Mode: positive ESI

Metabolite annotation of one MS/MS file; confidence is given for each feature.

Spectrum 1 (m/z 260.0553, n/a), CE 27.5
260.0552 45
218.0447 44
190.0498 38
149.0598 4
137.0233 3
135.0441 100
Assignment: Likely formula C13H9NO5 ([M+H]+, ion C13H10NO5+).
Fragment ions: 135.0441 C8H7O2+ | 190.0498 C10H8NO3+ loss of C3H2O2 | 218.0447 C11H8NO4+ loss of C2H2O | 260.0552 precursor
Candidates for C13H9NO5 [M+H]+, with the chance of each: [2-(2-amino-3,4-dioxocyclobutene-1-carbonyl)phenyl] acetate, CC(=O)Oc1ccccc1C(=O)c1c(N)c(=O)c1=O (0.17) | 1-(1,3-dioxo-2-benzofuran-5-yl)piperidine-2,6-dione, O=C1OC(=O)c2cc(N3C(=O)CCCC3=O)ccc21 (0.04) | something else (0.79)

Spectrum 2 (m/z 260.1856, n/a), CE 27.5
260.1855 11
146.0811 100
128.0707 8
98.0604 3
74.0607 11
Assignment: Composition C13H26NO4+; not identified further.
Fragment ions: 74.0607 C3H8NO+ | 128.0707 C6H10NO2+ | 146.0811 C6H12NO3+ | 260.1855 precursor

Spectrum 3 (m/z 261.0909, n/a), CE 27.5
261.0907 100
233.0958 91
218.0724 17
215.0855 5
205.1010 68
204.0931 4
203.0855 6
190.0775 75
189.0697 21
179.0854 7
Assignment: Composition C18H13O2+; not identified further.
Fragment ions: 179.0854 C14H11+ loss of C4H2O2 | 189.0697 C15H9+ loss of C3H4O2 | 190.0775 C15H10+• | 203.0855 C16H11+ loss of C2H2O2 | 205.1010 C16H13+ loss of C2O2 | 215.0855 C17H11+ loss of CH2O2 | 218.0724 C16H10O+• | 233.0958 C17H13O+ loss of CO | 261.0907 precursor

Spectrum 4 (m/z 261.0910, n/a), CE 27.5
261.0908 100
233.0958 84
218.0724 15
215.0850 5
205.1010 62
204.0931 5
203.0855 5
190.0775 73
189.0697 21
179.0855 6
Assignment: Likely formula C18H12O2 ([M+H]+, ion C18H13O2+).
Fragment ions: 179.0855 C14H11+ loss of C4H2O2 | 189.0697 C15H9+ loss of C3H4O2 | 190.0775 C15H10+• | 203.0855 C16H11+ loss of C2H2O2 | 205.1010 C16H13+ loss of C2O2 | 215.0850 C17H11+ loss of CH2O2 | 218.0724 C16H10O+• | 233.0958 C17H13O+ loss of CO | 261.0908 precursor
Candidates, with the chance of each: Dihydrotanshinone i, Cc1cccc2c3c(ccc12)C1=C(C(=O)C3=O)C(C)CO1 as [M+H-H2O]+ (0.17) | 2,7-dimethylpyrene-4,5-dione, Cc1cc2ccc3cc(C)cc4c(=O)c(=O)c(c1)c2c34 as [M+H]+ (0.04) | something else (0.79)

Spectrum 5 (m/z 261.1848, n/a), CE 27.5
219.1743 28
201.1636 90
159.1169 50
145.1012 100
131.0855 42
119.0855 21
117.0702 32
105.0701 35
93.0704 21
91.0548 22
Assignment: Composition C17H25O2+; not identified further.
Fragment ions: 91.0548 C7H7+ | 93.0704 C7H9+ | 105.0701 C8H9+ | 117.0702 C9H9+ | 119.0855 C9H11+ | 131.0855 C10H11+ | 145.1012 C11H13+ | 159.1169 C12H15+ | 201.1636 C15H21+ loss of C2H4O2 | 219.1743 C15H23O+ loss of C2H2O

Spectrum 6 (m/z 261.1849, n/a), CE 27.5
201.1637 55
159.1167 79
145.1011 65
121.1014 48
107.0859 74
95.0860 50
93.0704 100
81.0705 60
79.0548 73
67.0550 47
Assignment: Composition C17H25O2+; not identified further.
Fragment ions: 67.0550 C5H7+ | 79.0548 C6H7+ | 81.0705 C6H9+ | 93.0704 C7H9+ | 95.0860 C7H11+ | 107.0859 C8H11+ | 121.1014 C9H13+ | 145.1011 C11H13+ | 159.1167 C12H15+ | 201.1637 C15H21+ loss of C2H4O2

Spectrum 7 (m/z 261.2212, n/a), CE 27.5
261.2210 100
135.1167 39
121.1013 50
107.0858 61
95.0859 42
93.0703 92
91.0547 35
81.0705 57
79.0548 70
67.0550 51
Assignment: Composition C18H29O+; not identified further.
Fragment ions: 67.0550 C5H7+ | 79.0548 C6H7+ | 81.0705 C6H9+ | 91.0547 C7H7+ | 93.0703 C7H9+ | 95.0859 C7H11+ | 107.0858 C8H11+ | 121.1013 C9H13+ | 135.1167 C10H15+ | 261.2210 precursor

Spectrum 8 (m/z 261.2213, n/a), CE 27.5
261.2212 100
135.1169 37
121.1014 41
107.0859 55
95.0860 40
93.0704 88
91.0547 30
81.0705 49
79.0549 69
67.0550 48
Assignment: Composition C18H29O+; not identified further.
Fragment ions: 67.0550 C5H7+ | 79.0549 C6H7+ | 81.0705 C6H9+ | 91.0547 C7H7+ | 93.0704 C7H9+ | 95.0860 C7H11+ | 107.0859 C8H11+ | 121.1014 C9H13+ | 135.1169 C10H15+ | 261.2212 precursor

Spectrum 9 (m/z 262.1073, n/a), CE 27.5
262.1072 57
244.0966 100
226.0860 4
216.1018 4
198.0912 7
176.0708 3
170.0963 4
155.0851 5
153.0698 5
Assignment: Likely formula C14H15NO4 ([M+H]+, ion C14H16NO4+).
Fragment ions: 153.0698 C12H9+ | 155.0851 C12H11+ | 198.0912 C13H12NO+ loss of CH2O2 + H2O | 244.0966 C14H14NO3+ loss of H2O | 262.1072 precursor

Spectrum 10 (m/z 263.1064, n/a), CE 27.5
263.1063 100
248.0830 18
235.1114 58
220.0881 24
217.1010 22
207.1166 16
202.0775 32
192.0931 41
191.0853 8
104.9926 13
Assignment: Composition C18H15O2+; not identified further.
Fragment ions: 191.0853 C15H11+ loss of C3H4O2 | 192.0931 C15H12+• | 202.0775 C16H10+• | 207.1166 C16H15+ loss of C2O2 | 217.1010 C17H13+ loss of CH2O2 | 220.0881 C16H12O+• | 235.1114 C17H15O+ loss of CO | 248.0830 C17H12O2+• | 263.1063 precursor

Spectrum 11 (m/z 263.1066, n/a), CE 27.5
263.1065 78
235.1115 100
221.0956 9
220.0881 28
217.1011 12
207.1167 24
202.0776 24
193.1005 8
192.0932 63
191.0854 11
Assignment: Composition C18H15O2+; not identified further.
Fragment ions: 191.0854 C15H11+ loss of C3H4O2 | 192.0932 C15H12+• | 193.1005 C15H13+ loss of C3H2O2 | 202.0776 C16H10+• | 207.1167 C16H15+ loss of C2O2 | 217.1011 C17H13+ loss of CH2O2 | 220.0881 C16H12O+• | 221.0956 C16H13O+ loss of C2H2O | 235.1115 C17H15O+ loss of CO | 263.1065 precursor

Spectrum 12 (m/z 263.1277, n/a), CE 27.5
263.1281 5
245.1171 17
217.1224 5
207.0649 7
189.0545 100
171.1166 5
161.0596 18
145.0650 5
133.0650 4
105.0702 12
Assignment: Likely formula C15H18O4 ([M+H]+, ion C15H19O4+).
Fragment ions: 105.0702 C8H9+ | 145.0650 C10H9O+ | 161.0596 C10H9O2+ | 171.1166 C13H15+ loss of C2H4O4 | 189.0545 C11H9O3+ loss of C4H10O | 207.0649 C11H11O4+ loss of C4H8 | 217.1224 C14H17O2+ loss of CH2O2 | 245.1171 C15H17O3+ loss of H2O | 263.1281 precursor
